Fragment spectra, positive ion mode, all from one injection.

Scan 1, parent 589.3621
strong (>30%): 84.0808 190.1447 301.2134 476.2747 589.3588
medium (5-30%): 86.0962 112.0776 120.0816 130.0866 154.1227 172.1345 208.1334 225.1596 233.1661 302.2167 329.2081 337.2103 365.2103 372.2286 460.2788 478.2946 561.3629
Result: Ion C31H49N4O7+, likely [M+H]+ of C31H48N4O7; structure open. Likely class: Carboxylic acids and derivatives. Elutes at 2.9 min.
Structure candidates for C31H48N4O7 [M+H]+, most likely first: CCC(C)C1NC(=O)C(Cc2ccccc2)NC(=O)C(CCCCCC(O)C(O)CO)NC(=O)C2CCCCN2C1=O (in silico) 15% | CC(C)CC1NC(=O)C(Cc2ccccc2)NC(=O)C(CCCCCC(O)C(O)CO)NC(=O)C2CCCCN2C1=O (in silico) 4% | none of these 81%
Assigned peaks: m/z 84.0808 C5H10N+ | m/z 86.0962 C5H12N+ | m/z 120.0816 C8H10N+ | m/z 130.0866 C6H12NO2+ | m/z 154.1227 C9H16NO+ | m/z 172.1345 C9H18NO2+ | m/z 190.1447 C9H20NO3+ | m/z 208.1334 C12H18NO2+ | m/z 225.1596 C12H21N2O2+ | m/z 233.1661 C14H21N2O+ | m/z 372.2286 C21H30N3O3+ | m/z 460.2788 C25H38N3O5+ | m/z 561.3629 C30H49N4O6+ | m/z 589.3588 C31H49N4O7+ precursor

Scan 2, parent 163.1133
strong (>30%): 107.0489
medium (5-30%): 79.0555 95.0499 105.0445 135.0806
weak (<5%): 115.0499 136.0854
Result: Ion formula C11H15O+; adduct and structure open. Elutes at 3.0 min.
Assigned peaks: m/z 79.0555 C6H7+ | m/z 95.0499 C6H7O+ | m/z 107.0489 C7H7O+ | m/z 135.0806 C9H11O+

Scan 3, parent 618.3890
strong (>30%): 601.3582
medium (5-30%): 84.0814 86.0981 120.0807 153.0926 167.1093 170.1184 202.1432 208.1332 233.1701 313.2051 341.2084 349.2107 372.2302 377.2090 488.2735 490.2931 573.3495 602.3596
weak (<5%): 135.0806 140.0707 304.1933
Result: Ion C32H52N5O7+, likely [M+NH4]+ of C32H48N4O7; structure open. Likely class: Carboxylic acids and derivatives. Elutes at 3.2 min.
Assigned peaks: m/z 84.0814 C5H10N+ | m/z 86.0981 C5H12N+ | m/z 120.0807 C8H10N+ | m/z 135.0806 C9H11O+ | m/z 140.0707 C7H10NO2+ | m/z 153.0926 C9H13O2+ | m/z 170.1184 C9H16NO2+ | m/z 202.1432 C10H20NO3+ | m/z 208.1332 C12H18NO2+ | m/z 372.2302 C21H30N3O3+ | m/z 377.2090 C20H29N2O5+ | m/z 488.2735 C26H38N3O6+ | m/z 601.3582 C32H49N4O7+

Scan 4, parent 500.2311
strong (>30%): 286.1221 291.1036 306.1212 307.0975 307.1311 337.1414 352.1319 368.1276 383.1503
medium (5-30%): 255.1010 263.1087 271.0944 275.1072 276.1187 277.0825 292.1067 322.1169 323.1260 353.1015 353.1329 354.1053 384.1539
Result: Ion formula C27H34NO8+; adduct and structure open. Elutes at 3.7 min.
Assigned peaks: m/z 255.1010 C16H15O3+ | m/z 263.1087 C18H15O2+ | m/z 271.0944 C16H15O4+ | m/z 275.1072 C19H15O2+ | m/z 291.1036 C19H15O3+ | m/z 306.1212 C12H20NO8+ | m/z 307.0975 C19H15O4+ | m/z 307.1311 C20H19O3+ | m/z 323.1260 C20H19O4+ | m/z 337.1414 C21H21O4+ | m/z 352.1319 C24H18NO2+ | m/z 353.1015 C20H17O6+ | m/z 368.1276 C24H18NO3+ | m/z 383.1503 C22H23O6+

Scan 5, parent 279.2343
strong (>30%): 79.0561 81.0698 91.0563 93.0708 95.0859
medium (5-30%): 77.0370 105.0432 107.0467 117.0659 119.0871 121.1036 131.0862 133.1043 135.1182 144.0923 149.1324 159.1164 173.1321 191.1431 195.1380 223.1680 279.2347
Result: Ion formula C18H31O2+; adduct and structure open. Elutes at 3.8 min.
Assigned peaks: m/z 77.0370 C6H5+ | m/z 79.0561 C6H7+ | m/z 81.0698 C6H9+ | m/z 93.0708 C7H9+ | m/z 95.0859 C7H11+ | m/z 119.0871 C9H11+ | m/z 131.0862 C10H11+ | m/z 135.1182 C10H15+ | m/z 149.1324 C11H17+ | m/z 191.1431 C13H19O+ | m/z 195.1380 C12H19O2+ | m/z 223.1680 C14H23O2+ | m/z 279.2347 C18H31O2+ precursor

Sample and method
Acquired on: Maxis II HD Bruker q-TOF
Run type: standard
Material: 2,3-dihydroxy-10,13-dimethyl-2,3,4,5,6,7,8,14,15,17-decahydro-1H-cyclopenta[a]phenanthrene-12,16-dione
Title: NIH NGC Natural Products 2406 Standards analyzed by untargeted LC-MS/MS in positive ionization mode - part 1
